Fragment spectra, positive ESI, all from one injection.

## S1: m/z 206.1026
# High (> 20 %)
188.092 [C8H14NO4+ (H2O lost)]; 90.056 [C3H8NO2+]; 128.071 [C6H10NO2+ (C2H6O3 lost)]; 170.081 [C8H12NO3+ (2 H2O lost)]; 206.103 [precursor]; 72.045 [C3H6NO+]
# Mid (5–20 %)
98.024 [C4H4NO2+]; 71.050 [C4H7O+]; 73.029 [C3H5O2+]; 89.060 [C4H9O2+]; 116.035 [C4H6NO3+ (C4H10O2 lost)]; 146.081 [C6H12NO3+ (C2H4O2 lost)]; 100.040 [C4H6NO2+]; 99.045 [C5H7O2+]; 160.097 [C7H14NO3+ (CH2O2 lost)]; 144.102 [C7H14NO2+ (CH2O3 lost)]; 70.030 [C3H4NO+]; 110.060 [C6H8NO+ (C2H8O4 lost)]
# Low (≤ 5 %)
59.050 [C3H7O+]; 69.034; 55.019; 55.055; 73.065; 98.097; 116.071; 118.087
-> Ion C8H16NO5+, likely [M+H]+ of C8H15NO5; structure open. CE 27.5.
Ranked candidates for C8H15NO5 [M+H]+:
  12% 3-[(2,3-dihydroxy-3-methylbutanoyl)amino]propanoic acid, CC(C)(O)C(O)C(=O)NCCC(=O)O
  5% 3-[(2,4-dihydroxy-3-methylbutanoyl)amino]propanoic acid, CC(CO)C(O)C(=O)NCCC(=O)O
  83% not listed

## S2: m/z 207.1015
# High (> 20 %)
176.083 [C11H12O2+•]; 207.102 [precursor]; 161.060 [C10H9O2+ (C2H6O lost)]
# Mid (5–20 %)
133.065 [C9H9O+ (C3H6O2 lost)]; 192.078 [C11H12O3+•]; 91.055 [C7H7+]; 151.076 [C9H11O2+ (C3H4O lost)]; 175.076 [C11H11O2+ (CH4O lost)]; 105.070 [C8H9+]; 177.055 [C10H9O3+ (C2H6 lost)]; 164.047; 119.049 [C8H7O+ (C4H8O2 lost)]; 179.071 [C10H11O3+ (C2H4 lost)]; 177.091 [C11H13O2+ (CH2O lost)]; 147.044 [C9H7O2+ (C3H8O lost)]; 93.071 [C7H9+]; 119.086 [C9H11+ (C3H4O3 lost)]; 121.065 [C8H9O+ (C4H6O2 lost)]; 147.080 [C10H11O+ (C2H4O2 lost)]
# Low (≤ 5 %)
149.023 [C8H5O3+ (C4H10 lost)]; 149.060 [C9H9O2+ (C3H6O lost)]; 107.086 [C8H11+]; 95.086 [C7H11+]; 147.117; 189.128; 133.101; 123.081; 109.065
-> The ion is C12H15O3+. CE 27.5.

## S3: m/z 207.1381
# High (> 20 %)
207.138 [precursor]; 109.065 [C7H9O+ (C6H10O lost)]; 165.128 [C11H17O+ (C2H2O lost)]; 147.117 [C11H15+ (C2H4O2 lost)]; 189.128 [C13H17O+ (H2O lost)]; 119.086 [C9H11+ (C4H8O2 lost)]; 161.133 [C12H17+ (CH2O2 lost)]; 107.086 [C8H11+]; 105.070 [C8H9+]; 121.101 [C9H13+ (C4H6O2 lost)]; 149.096 [C10H13O+ (C3H6O lost)]; 91.055 [C7H7+]; 93.071 [C7H9+]; 174.104 [C12H14O+•]; 81.071 [C6H9+]; 55.055 [C4H7+]; 151.075 [C9H11O2+ (C4H8 lost)]; 83.050 [C5H7O+]; 85.029 [C4H5O2+]; 123.081 [C8H11O+ (C5H8O lost)]; 123.117 [C9H15+ (C4H4O2 lost)]; 111.081 [C7H11O+ (C6H8O lost)]
# Mid (5–20 %)
95.086 [C7H11+]; 133.101 [C10H13+ (C3H6O2 lost)]; 137.096 [C9H13O+ (C4H6O lost)]; 147.044; 171.117 [C13H15+ (2 H2O lost)]; 95.050 [C6H7O+]
-> The ion is C13H19O2+. CE 27.5.
Ranked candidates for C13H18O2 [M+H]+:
  6% 4-Oxo-b-ionone, CC(=O)C=CC1=C(C)C(=O)CCC1(C)C
  4% CC1=CCC2(O1)C(C)=CC(=O)CC2(C)C
  4% 3,5,5-trimethyl-4-[(E)-3-oxobut-1-enyl]cyclohex-3-en-1-one, CC(=O)C=CC1=C(C)CC(=O)CC1(C)C
  86% not listed

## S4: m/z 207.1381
# High (> 20 %)
207.138 [precursor]; 189.128 [C13H17O+ (H2O lost)]; 123.081 [C8H11O+ (C5H8O lost)]; 151.075 [C9H11O2+ (C4H8 lost)]; 95.086 [C7H11+]; 149.096 [C10H13O+ (C3H6O lost)]; 105.070 [C8H9+]
# Mid (5–20 %)
119.086 [C9H11+ (C4H8O2 lost)]; 161.133 [C12H17+ (CH2O2 lost)]; 165.128 [C11H17O+ (C2H2O lost)]; 107.086 [C8H11+]; 171.117 [C13H15+ (2 H2O lost)]; 147.117 [C11H15+ (C2H4O2 lost)]; 123.117 [C9H15+ (C4H4O2 lost)]; 93.071 [C7H9+]; 81.071 [C6H9+]; 133.065 [C9H9O+ (C4H10O lost)]; 121.101 [C9H13+ (C4H6O2 lost)]; 83.050 [C5H7O+]; 69.034 [C4H5O+]; 174.104 [C12H14O+•]; 133.101 [C10H13+ (C3H6O2 lost)]; 109.065 [C7H9O+ (C6H10O lost)]; 91.055 [C7H7+]; 67.055 [C5H7+]; 147.080 [C10H11O+ (C3H8O lost)]; 161.096 [C11H13O+ (C2H6O lost)]
# Low (≤ 5 %)
145.102 [C11H13+ (C2H6O2 lost)]
-> The ion is C13H19O2+. CE 27.5.

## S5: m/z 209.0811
# High (> 20 %)
149.060 [C9H9O2+ (C2H4O2 lost)]; 121.065 [C8H9O+ (C3H4O3 lost)]; 106.042 [C7H6O+•]; 95.050 [C6H7O+]; 91.055 [C7H7+]; 93.071 [C7H9+]; 191.143; 177.055 [C10H9O3+ (CH4O lost)]; 67.055 [C5H7+]; 153.091 [C9H13O2+ (C2O2 lost)]; 81.071 [C6H9+]; 121.101 [C9H13+ (C2O4 lost)]; 79.055 [C6H7+]; 107.086 [C8H11+]; 109.065 [C7H9O+]; 81.034 [C5H5O+]; 111.081 [C7H11O+ (C4H2O3 lost)]; 93.034 [C6H5O+]; 209.080 [precursor]; 55.019 [C3H3O+]; 103.055 [C8H7+]; 95.086 [C7H11+]; 107.050 [C7H7O+]; 133.101; 147.117; 149.096; 53.039 [C4H5+]; 181.086 [C10H13O3+ (CO lost)]
-> The ion is C11H13O4+. CE 27.5.

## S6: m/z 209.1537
# High (> 20 %)
109.065 [C7H9O+]; 133.101 [C10H13+ (C3H8O2 lost)]; 209.154 [precursor]; 97.065 [C6H9O+]; 81.071 [C6H9+]; 95.050 [C6H7O+]; 107.086 [C8H11+]; 191.143 [C13H19O+ (H2O lost)]; 153.091 [C9H13O2+ (C4H8 lost)]; 121.101 [C9H13+ (C4H8O2 lost)]; 109.102 [C8H13+]; 173.133 [C13H17+ (2 H2O lost)]; 151.112 [C10H15O+ (C3H6O lost)]; 93.071 [C7H9+]
# Mid (5–20 %)
105.070 [C8H9+]; 135.081 [C9H11O+ (C4H10O lost)]; 95.086 [C7H11+]; 131.086 [C10H11+ (C3H10O2 lost)]; 79.055 [C6H7+]; 91.055 [C7H7+]; 123.081 [C8H11O+ (C5H10O lost)]; 121.065 [C8H9O+ (C5H12O lost)]; 67.055 [C5H7+]; 69.071 [C5H9+]; 149.096 [C10H13O+ (C3H8O lost)]; 149.133 [C11H17+ (C2H4O2 lost)]; 55.055 [C4H7+]; 149.060
-> The ion is C13H21O2+. CE 27.5.

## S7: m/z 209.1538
# High (> 20 %)
167.143 [C11H19O+ (C2H2O lost)]; 83.050 [C5H7O+]; 55.055 [C4H7+]; 151.112 [C10H15O+ (C3H6O lost)]; 209.154 [precursor]; 83.086 [C6H11+]; 109.102 [C8H13+]; 107.086 [C8H11+]; 81.071 [C6H9+]
# Mid (5–20 %)
123.117 [C9H15+ (C4H6O2 lost)]; 125.096 [C8H13O+ (C5H8O lost)]; 93.071 [C7H9+]; 109.065 [C7H9O+]; 121.102 [C9H13+ (C4H8O2 lost)]; 95.050 [C6H7O+]; 191.144 [C13H19O+ (H2O lost)]; 111.081 [C7H11O+ (C6H10O lost)]; 67.055 [C5H7+]; 133.101 [C10H13+ (C3H8O2 lost)]; 95.086 [C7H11+]; 97.065 [C6H9O+]; 79.055 [C6H7+]; 149.133 [C11H17+ (C2H4O2 lost)]; 97.102 [C7H13+]; 91.055 [C7H7+]; 69.034 [C4H5O+]; 121.065 [C8H9O+ (C5H12O lost)]; 173.133 [C13H17+ (2 H2O lost)]
-> The ion is C13H21O2+. CE 27.5.

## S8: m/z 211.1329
# High (> 20 %)
133.101 [C10H13+ (C2H6O3 lost)]; 151.112 [C10H15O+ (C2H4O2 lost)]; 95.050 [C6H7O+]; 193.123 [C12H17O2+ (H2O lost)]; 105.070 [C8H9+]; 211.133 [precursor]; 91.055 [C7H7+]; 109.065 [C7H9O+]; 93.070 [C7H9+]; 147.117 [C11H15+ (CH2O2 + H2O lost)]; 81.071 [C6H9+]
# Mid (5–20 %)
69.071 [C5H9+]; 155.070 [C8H11O3+ (C4H8 lost)]; 67.055 [C5H7+]; 109.102 [C8H13+]; 99.081; 137.096; 71.050 [C4H7O+]; 175.112 [C12H15O+ (2 H2O lost)]; 107.086 [C8H11+]; 119.086 [C9H11+ (C3H8O3 lost)]; 79.055 [C6H7+]; 155.106; 131.086 [C10H11+ (C2H8O3 lost)]; 95.086 [C7H11+]; 85.065 [C5H9O+]; 137.060 [C8H9O2+ (C4H10O lost)]; 83.050 [C5H7O+]
-> [M+H]+, C12H18O3, CCC=CCC1C(=O)CCC1CC(=O)O, Jasmonic acid [level 2]. CE 27.5.

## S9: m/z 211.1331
# High (> 20 %)
81.034 [C5H5O+]; 193.123 [C12H17O2+ (H2O lost)]; 83.050 [C5H7O+]; 81.071 [C6H9+]; 55.055 [C4H7+]; 79.055 [C6H7+]; 91.055 [C7H7+]; 211.133 [precursor]; 95.050 [C6H7O+]; 83.086 [C6H11+]; 67.055 [C5H7+]; 105.070 [C8H9+]; 119.086 [C9H11+ (C3H8O3 lost)]; 147.117 [C11H15+ (CH2O2 + H2O lost)]; 175.112 [C12H15O+ (2 H2O lost)]; 93.071 [C7H9+]
# Mid (5–20 %)
157.101 [C12H13+ (3 H2O lost)]; 95.086 [C7H11+]; 111.081 [C7H11O+]; 121.102 [C9H13+ (C3H6O3 lost)]; 69.071 [C5H9+]; 57.034 [C3H5O+]; 107.086 [C8H11+]; 133.102 [C10H13+ (C2H6O3 lost)]; 131.086 [C10H11+ (C2H8O3 lost)]; 149.096 [C10H13O+ (C2H6O2 lost)]; 129.070 [C10H9+ (C2H10O3 lost)]; 97.065 [C6H9O+]
-> The ion is C12H19O3+. CE 27.5.
Ranked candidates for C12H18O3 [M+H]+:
  47% 2-furan-octanoic acid, O=C(O)CCCCCCCc1ccco1
  53% not listed

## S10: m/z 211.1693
# High (> 20 %)
99.081 [C6H11O+]; 109.102 [C8H13+]; 95.050 [C6H7O+]; 211.169 [precursor]; 95.086 [C7H11+]; 155.107 [C9H15O2+ (C4H8 lost)]; 137.096 [C9H13O+ (C4H10O lost)]
# Mid (5–20 %)
193.159 [C13H21O+ (H2O lost)]; 135.117 [C10H15+ (C3H8O2 lost)]; 99.045 [C5H7O2+]; 67.055 [C5H7+]; 71.050 [C4H7O+]; 175.148 [C13H19+ (2 H2O lost)]; 81.071 [C6H9+]; 93.071 [C7H9+]; 55.055 [C4H7+]; 119.086; 83.086 [C6H11+]; 107.086 [C8H11+]; 85.065 [C5H9O+]; 133.101 [C10H13+ (C3H10O2 lost)]; 101.060 [C5H9O2+]
# Low (≤ 5 %)
69.071 [C5H9+]; 151.149 [C11H19+ (C2H4O2 lost)]; 83.050 [C5H7O+]; 121.102 [C9H13+ (C4H10O2 lost)]; 109.065; 149.133
-> The ion is C13H23O2+. CE 27.5.

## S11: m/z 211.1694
# High (> 20 %)
99.081 [C6H11O+]; 211.169 [precursor]; 95.050 [C6H7O+]; 109.102 [C8H13+]; 155.107 [C9H15O2+ (C4H8 lost)]; 137.096 [C9H13O+ (C4H10O lost)]; 95.086 [C7H11+]
# Mid (5–20 %)
135.117 [C10H15+ (C3H8O2 lost)]; 193.159 [C13H21O+ (H2O lost)]; 83.086 [C6H11+]; 67.055 [C5H7+]; 55.055 [C4H7+]; 81.071 [C6H9+]; 93.071 [C7H9+]; 71.050 [C4H7O+]; 99.045 [C5H7O2+]; 175.148 [C13H19+ (2 H2O lost)]; 107.086 [C8H11+]; 121.102 [C9H13+ (C4H10O2 lost)]; 133.101 [C10H13+ (C3H10O2 lost)]; 119.086
# Low (≤ 5 %)
123.117 [C9H15+ (C4H8O2 lost)]; 79.055 [C6H7+]; 69.071 [C5H9+]; 97.065 [C6H9O+]; 85.065 [C5H9O+]; 111.081 [C7H11O+]; 83.050 [C5H7O+]
-> The ion is C13H23O2+. CE 27.5.

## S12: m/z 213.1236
# High (> 20 %)
108.081 [C7H10N+]; 154.086 [C8H12NO2+ (C2H5NO lost)]; 213.124 [precursor]; 81.071 [C6H9+]; 196.097 [C10H14NO3+ (NH3 lost)]; 122.097 [C8H12N+ (C2H5NO3 lost)]
# Mid (5–20 %)
79.055 [C6H7+]; 87.056 [C3H7N2O+]; 110.097 [C7H12N+]; 82.066 [C5H8N+]; 97.089; 167.118 [C9H15N2O+ (CH2O2 lost)]; 151.039; 80.050 [C5H6N+]; 125.060 [C7H9O2+ (C3H8N2O lost)]; 154.050 [C7H8NO3+ (C3H9N lost)]; 55.055 [C4H7+]; 98.097 [C6H12N+]; 150.091 [C9H12NO+ (CH5NO2 lost)]; 107.050 [C7H7O+]; 126.092 [C7H12NO+ (C3H5NO2 lost)]; 95.086 [C7H11+]; 140.106 [C8H14NO+ (C2H3NO2 lost)]; 168.102 [C9H14NO2+ (CH3NO lost)]
# Low (≤ 5 %)
68.050 [C4H6N+]; 121.029 [C7H5O2+ (C3H12N2O lost)]; 124.022; 165.055
-> Ion C10H17N2O3+, likely [M+H]+ of C10H16N2O3; structure open. CE 27.5.

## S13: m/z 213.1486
# High (> 20 %)
213.149 [precursor]; 97.065 [C6H9O+]; 55.055 [C4H7+]; 71.050 [C4H7O+]; 97.102 [C7H13+]; 195.138 [C12H19O2+ (H2O lost)]; 83.086 [C6H11+]; 125.096 [C8H13O+ (C4H8O2 lost)]; 81.071 [C6H9+]
# Mid (5–20 %)
67.055 [C5H7+]; 107.086 [C8H11+]; 79.055 [C6H7+]; 93.070 [C7H9+]; 109.102 [C8H13+]; 55.019 [C3H3O+]; 69.071 [C5H9+]; 95.086 [C7H11+]; 87.045 [C4H7O2+]; 69.034 [C4H5O+]; 177.127 [C12H17O+ (2 H2O lost)]; 189.112; 85.065 [C5H9O+]
# Low (≤ 5 %)
135.117 [C10H15+ (C2H6O3 lost)]; 83.050 [C5H7O+]; 135.080 [C9H11O+ (C3H10O2 lost)]; 159.117 [C12H15+ (3 H2O lost)]; 131.085 [C10H11+ (C2H10O3 lost)]; 133.102 [C10H13+ (C2H8O3 lost)]
-> The ion is C12H21O3+. CE 27.5.

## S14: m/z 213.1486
# High (> 20 %)
81.071 [C6H9+]; 67.055 [C5H7+]; 93.071 [C7H9+]; 149.133 [C11H17+ (CH2O2 + H2O lost)]; 79.055 [C6H7+]; 107.086 [C8H11+]; 69.071 [C5H9+]; 95.086 [C7H11+]; 91.055 [C7H7+]; 121.102 [C9H13+ (C3H8O3 lost)]; 159.117 [C12H15+ (3 H2O lost)]
# Mid (5–20 %)
83.086 [C6H11+]; 55.055 [C4H7+]; 97.065 [C6H9O+]; 135.117 [C10H15+ (C2H6O3 lost)]; 105.070 [C8H9+]; 195.138 [C12H19O2+ (H2O lost)]; 133.101 [C10H13+ (C2H8O3 lost)]; 157.101; 117.070 [C9H9+ (C3H12O3 lost)]; 131.086 [C10H11+ (C2H10O3 lost)]; 119.086 [C9H11+ (C3H10O3 lost)]; 111.081 [C7H11O+]; 83.050 [C5H7O+]; 125.024; 171.117; 57.034 [C3H5O+]; 71.050 [C4H7O+]
-> The ion is C12H21O3+. CE 27.5.
Ranked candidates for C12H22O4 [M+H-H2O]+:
  13% Dodecanedioic acid, O=C(O)CCCCCCCCCCC(=O)O
  87% not listed

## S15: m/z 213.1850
# High (> 20 %)
177.164 [C13H21+ (2 H2O lost)]; 95.086 [C7H11+]; 121.101; 107.086 [C8H11+]; 81.071 [C6H9+]; 93.070 [C7H9+]; 69.071 [C5H9+]; 83.086 [C6H11+]; 55.055 [C4H7+]; 109.102 [C8H13+]; 135.117 [C10H15+ (C3H10O2 lost)]; 195.175 [C13H23O+ (H2O lost)]; 79.055 [C6H7+]; 67.055 [C5H7+]
# Mid (5–20 %)
97.102 [C7H13+]; 123.117 [C9H15+ (C4H10O2 lost)]; 137.133 [C10H17+ (C3H8O2 lost)]; 57.071 [C4H9+]; 165.164 [C12H21+ (CH4O2 lost)]; 91.055 [C7H7+]; 99.081 [C6H11O+]; 139.112 [C9H15O+ (C4H10O lost)]; 71.050 [C4H7O+]; 149.132 [C11H17+ (C2H8O2 lost)]; 85.066 [C5H9O+]; 213.185 [precursor]; 111.081 [C7H11O+]; 105.070 [C8H9+]
-> Ion C13H25O2+, likely [M+H]+ of C13H24O2; structure open. CE 27.5.

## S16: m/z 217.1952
# High (> 20 %)
217.195 [precursor]; 95.086 [C7H11+]; 161.133 [C12H17+ (C4H8 lost)]; 109.102 [C8H13+]; 107.086 [C8H11+]; 147.117 [C11H15+ (C5H10 lost)]; 121.101 [C9H13+ (C7H12 lost)]
# Mid (5–20 %)
105.070 [C8H9+]; 81.071 [C6H9+]; 69.071 [C5H9+]; 119.086 [C9H11+ (C7H14 lost)]; 111.044; 55.055 [C4H7+]; 93.070 [C7H9+]; 155.070; 67.055 [C5H7+]; 123.117 [C9H15+ (C7H10 lost)]; 133.101 [C10H13+ (C6H12 lost)]; 175.148 [C13H19+ (C3H6 lost)]; 173.081; 83.050; 135.117 [C10H15+ (C6H10 lost)]
# Low (≤ 5 %)
83.086 [C6H11+]; 91.055 [C7H7+]; 79.055 [C6H7+]; 129.055; 89.060; 101.060
-> The ion is C16H25+. CE 27.5.

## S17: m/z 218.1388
# High (> 20 %)
218.139 [precursor]; 144.102 [C7H14NO2+ (C3H6O2 lost)]
# Mid (5–20 %)
88.076 [C4H10NO+]
# Low (≤ 5 %)
58.066 [C3H8N+]
-> The ion is C10H20NO4+. CE 27.5.

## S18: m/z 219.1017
# High (> 20 %)
219.102 [precursor]; 189.091 [C12H13O2+ (CH2O lost)]; 174.068 [C11H10O2+•]; 201.091 [C13H13O2+ (H2O lost)]; 131.086 [C10H11+ (C3H4O3 lost)]; 129.070 [C10H9+ (C3H6O3 lost)]; 141.070 [C11H9+ (C2H6O3 lost)]; 159.081 [C11H11O+ (C2H4O2 lost)]
# Mid (5–20 %)
157.065 [C11H9O+ (C2H6O2 lost)]; 158.073 [C11H10O+•]; 186.068 [C12H10O2+•]; 169.065 [C12H9O+ (CH6O2 lost)]; 175.075 [C11H11O2+ (C2H4O lost)]; 91.055 [C7H7+]; 115.054 [C9H7+]; 191.107 [C12H15O2+ (CO lost)]; 170.073; 128.062; 131.049 [C9H7O+ (C4H8O2 lost)]; 145.065 [C10H9O+ (C3H6O2 lost)]
# Low (≤ 5 %)
144.057; 146.073; 160.052; 173.060 [C11H9O2+ (C2H6O lost)]; 188.084; 117.070; 159.044; 161.096
-> The ion is C13H15O3+. CE 27.5.

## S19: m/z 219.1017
# High (> 20 %)
219.102 [precursor]; 189.091 [C12H13O2+ (CH2O lost)]; 174.068 [C11H10O2+•]; 201.091 [C13H13O2+ (H2O lost)]; 129.070 [C10H9+ (C3H6O3 lost)]; 141.070 [C11H9+ (C2H6O3 lost)]; 131.086 [C10H11+ (C3H4O3 lost)]
# Mid (5–20 %)
159.081 [C11H11O+ (C2H4O2 lost)]; 157.065 [C11H9O+ (C2H6O2 lost)]; 158.073 [C11H10O+•]; 169.065 [C12H9O+ (CH6O2 lost)]; 186.068 [C12H10O2+•]; 91.055 [C7H7+]; 191.107 [C12H15O2+ (CO lost)]; 175.075 [C11H11O2+ (C2H4O lost)]; 115.054 [C9H7+]; 128.062; 145.065 [C10H9O+ (C3H6O2 lost)]
# Low (≤ 5 %)
131.049 [C9H7O+ (C4H8O2 lost)]; 170.073; 144.057; 160.052; 117.055 [C5H9O3+]; 188.083; 119.086; 146.073; 173.060; 137.060
-> The ion is C13H15O3+. CE 27.5.

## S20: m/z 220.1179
# High (> 20 %)
90.056 [C3H8NO2+]; 220.118 [precursor]; 202.107 [C9H16NO4+ (H2O lost)]; 184.097 [C9H14NO3+ (2 H2O lost)]
# Mid (5–20 %)
124.076 [C7H10NO+ (C2H8O4 lost)]; 72.045 [C3H6NO+]; 98.024 [C4H4NO2+]; 116.035 [C4H6NO3+]; 85.065 [C5H9O+]; 95.050 [C6H7O+]; 158.118; 70.030 [C3H4NO+]; 103.076 [C5H11O2+]; 142.086 [C7H12NO2+ (C2H6O3 lost)]; 57.071 [C4H9+]; 67.055 [C5H7+]; 69.071 [C5H9+]
# Low (≤ 5 %)
59.050 [C3H7O+]; 73.029 [C3H5O2+]; 113.060 [C6H9O2+]; 100.040 [C4H6NO2+]; 174.113 [C8H16NO3+ (CH2O2 lost)]
-> Neutral formula C9H17NO5 ([M+H]+); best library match pantothenic acid, SMILES CC(C)(CO)C(O)C(=O)NCCC(=O)O. CE 27.5.

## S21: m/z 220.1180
# High (> 20 %)
90.056 [C3H8NO2+]; 220.118 [precursor]; 202.107 [C9H16NO4+ (H2O lost)]; 184.097 [C9H14NO3+ (2 H2O lost)]
# Mid (5–20 %)
124.076 [C7H10NO+ (C2H8O4 lost)]; 72.045 [C3H6NO+]; 98.024 [C4H4NO2+]; 116.035 [C4H6NO3+]; 85.065 [C5H9O+]; 142.086 [C7H12NO2+ (C2H6O3 lost)]; 158.118; 103.076 [C5H11O2+]; 70.030 [C3H4NO+]; 95.050 [C6H7O+]; 57.071 [C4H9+]; 59.050 [C3H7O+]; 69.071 [C5H9+]
# Low (≤ 5 %)
67.055 [C5H7+]; 73.029 [C3H5O2+]; 113.060 [C6H9O2+]; 174.113 [C8H16NO3+ (CH2O2 lost)]; 87.081 [C5H11O+]; 166.086 [C9H12NO2+ (3 H2O lost)]; 96.081 [C6H10N+]; 160.097 [C7H14NO3+ (C2H4O2 lost)]; 100.040 [C4H6NO2+]
-> [M+H]+, C9H17NO5, CC(C)(CO)C(O)C(=O)NCCC(=O)O, pantothenic acid [level 2] No standard was run, so an isomer is possible. CE 27.5.

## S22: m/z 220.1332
# High (> 20 %)
134.097 [C9H12N+ (C4H6O2 lost)]; 220.134 [precursor]; 87.045 [C4H7O2+]
# Mid (5–20 %)
148.043; 90.056 [C3H8NO2+]; 102.038; 119.073; 131.016
# Low (≤ 5 %)
118.066 [C8H8N+]; 85.011; 202.108; 58.996; 184.097; 72.045
-> The ion is C13H18NO2+. CE 27.5.

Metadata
Study organism: Robinia pseudoacacia
MS platform: Q Exactive
Data set: Reference metabolome of Robinia pseudoacacia, several tissues, redundant spectra removed
